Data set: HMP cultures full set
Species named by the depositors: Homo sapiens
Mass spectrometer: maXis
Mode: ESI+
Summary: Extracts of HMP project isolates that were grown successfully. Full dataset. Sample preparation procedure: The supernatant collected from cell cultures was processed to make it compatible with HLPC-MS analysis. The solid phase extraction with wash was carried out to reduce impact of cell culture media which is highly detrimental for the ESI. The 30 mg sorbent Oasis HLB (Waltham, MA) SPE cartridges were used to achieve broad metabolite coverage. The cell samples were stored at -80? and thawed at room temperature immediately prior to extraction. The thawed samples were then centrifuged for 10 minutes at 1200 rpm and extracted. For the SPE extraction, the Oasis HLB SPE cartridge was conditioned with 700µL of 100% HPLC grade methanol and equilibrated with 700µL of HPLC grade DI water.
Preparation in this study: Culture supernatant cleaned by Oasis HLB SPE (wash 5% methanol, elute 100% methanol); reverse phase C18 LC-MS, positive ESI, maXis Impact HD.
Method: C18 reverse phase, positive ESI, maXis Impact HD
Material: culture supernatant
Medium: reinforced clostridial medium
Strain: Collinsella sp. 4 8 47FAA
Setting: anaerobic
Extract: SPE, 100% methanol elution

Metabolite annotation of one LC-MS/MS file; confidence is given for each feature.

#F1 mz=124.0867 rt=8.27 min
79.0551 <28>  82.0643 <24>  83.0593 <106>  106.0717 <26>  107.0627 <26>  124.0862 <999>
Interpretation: Composition C6H10N3+; not identified further. Confidence 1.00.
Peaks: m/z 124.0862 C6H10N3+ (precursor) | m/z 83.0593 C4H7N2+ loss of C2H3N | m/z 82.0643 C5H8N+ loss of CH2N2

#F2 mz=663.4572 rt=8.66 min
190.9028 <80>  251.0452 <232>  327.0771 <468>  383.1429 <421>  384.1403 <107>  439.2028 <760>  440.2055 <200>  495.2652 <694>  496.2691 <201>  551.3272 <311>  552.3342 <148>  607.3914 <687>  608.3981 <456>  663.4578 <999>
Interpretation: Tentative: Tris(2,4-di-tert-butylphenyl)phosphate (C42H63O4P, [M+H]+), CC(C)(C)c1ccc(OP(=O)(Oc2ccc(C(C)(C)C)cc2C(C)(C)C)Oc2ccc(C(C)(C)C)cc2C(C)(C)C)c(C(C)(C)C)c1, or a close isomer.
Peaks: m/z 663.4578 C42H64O4P+ (precursor) | m/z 608.3981 C38H57O4P+• | m/z 607.3914 C38H56O4P+ loss of C4H8 | m/z 552.3342 C34H49O4P+• | m/z 551.3272 C34H48O4P+ loss of C8H16 | m/z 495.2652 C30H40O4P+ loss of C12H24 | m/z 439.2028 C26H32O4P+

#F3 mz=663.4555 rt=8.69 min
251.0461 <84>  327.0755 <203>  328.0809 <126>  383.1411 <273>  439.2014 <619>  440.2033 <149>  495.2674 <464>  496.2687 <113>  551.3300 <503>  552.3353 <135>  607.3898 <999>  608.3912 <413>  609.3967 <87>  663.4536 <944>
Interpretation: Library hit: Tris(2,4-di-tert-butylphenyl)phosphate; C42H63O4P; [M+H]+; C(C)(C)(C)c1ccc(OP(=O)(Oc2ccc(C(C)(C)C)cc2C(C)(C)C)Oc2ccc(C(C)(C)C)cc2C(C)(C)C)c(C(C)(C)C)c1.
Peaks: m/z 663.4536 C42H64O4P+ (precursor) | m/z 607.3898 C38H56O4P+ loss of C4H8 | m/z 551.3300 C34H48O4P+ loss of C8H16 | m/z 495.2674 C30H40O4P+ loss of C12H24 | m/z 439.2014 C26H32O4P+ | m/z 383.1411 C22H24O4P+ | m/z 327.0755 C18H16O4P+

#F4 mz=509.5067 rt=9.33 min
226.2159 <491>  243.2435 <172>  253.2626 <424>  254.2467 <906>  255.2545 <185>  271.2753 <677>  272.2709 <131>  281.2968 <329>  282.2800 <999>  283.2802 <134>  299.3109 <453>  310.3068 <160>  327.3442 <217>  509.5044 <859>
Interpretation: Likely formula C32H64N2O2 ([M+H]+, ion C32H65N2O2+). Confidence 0.91.
Peaks: m/z 509.5044 C32H65N2O2+ (precursor) | m/z 282.2800 C18H36NO+ | m/z 271.2753 C16H35N2O+ | m/z 254.2467 C16H32NO+ | m/z 253.2626 C16H33N2+ | m/z 243.2435 C14H31N2O+ | m/z 226.2159 C14H28NO+
Chance of each structure for C32H64N2O2 [M+H]+: N-[2-(tetradecanoylamino)ethyl]hexadecanamide, CCCCCCCCCCCCCCCC(=O)NCCNC(=O)CCCCCCCCCCCCC: 0.50 | not listed: 0.50

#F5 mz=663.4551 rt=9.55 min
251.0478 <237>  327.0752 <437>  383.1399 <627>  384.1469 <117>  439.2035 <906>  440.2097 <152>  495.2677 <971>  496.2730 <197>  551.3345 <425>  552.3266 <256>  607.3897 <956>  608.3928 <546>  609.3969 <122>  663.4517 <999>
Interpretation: Tris(2,4-di-tert-butylphenyl)phosphate, C42H63O4P, [M+H]+, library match (level 2). SMILES CC(C)(C)c1ccc(OP(=O)(Oc2ccc(C(C)(C)C)cc2C(C)(C)C)Oc2ccc(C(C)(C)C)cc2C(C)(C)C)c(C(C)(C)C)c1.
Peaks: m/z 608.3928 C38H57O4P+• | m/z 607.3897 C38H56O4P+ loss of C4H8 | m/z 495.2677 C30H40O4P+ loss of C12H24 | m/z 439.2035 C26H32O4P+ | m/z 384.1469 C22H25O4P+• | m/z 383.1399 C22H24O4P+ | m/z 327.0752 C18H16O4P+

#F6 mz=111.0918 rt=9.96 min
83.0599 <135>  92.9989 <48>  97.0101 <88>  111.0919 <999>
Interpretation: Composition C6H11N2+; not identified further. Confidence 1.00.
Peaks: m/z 111.0919 C6H11N2+ (precursor) | m/z 83.0599 C4H7N2+ loss of C2H4
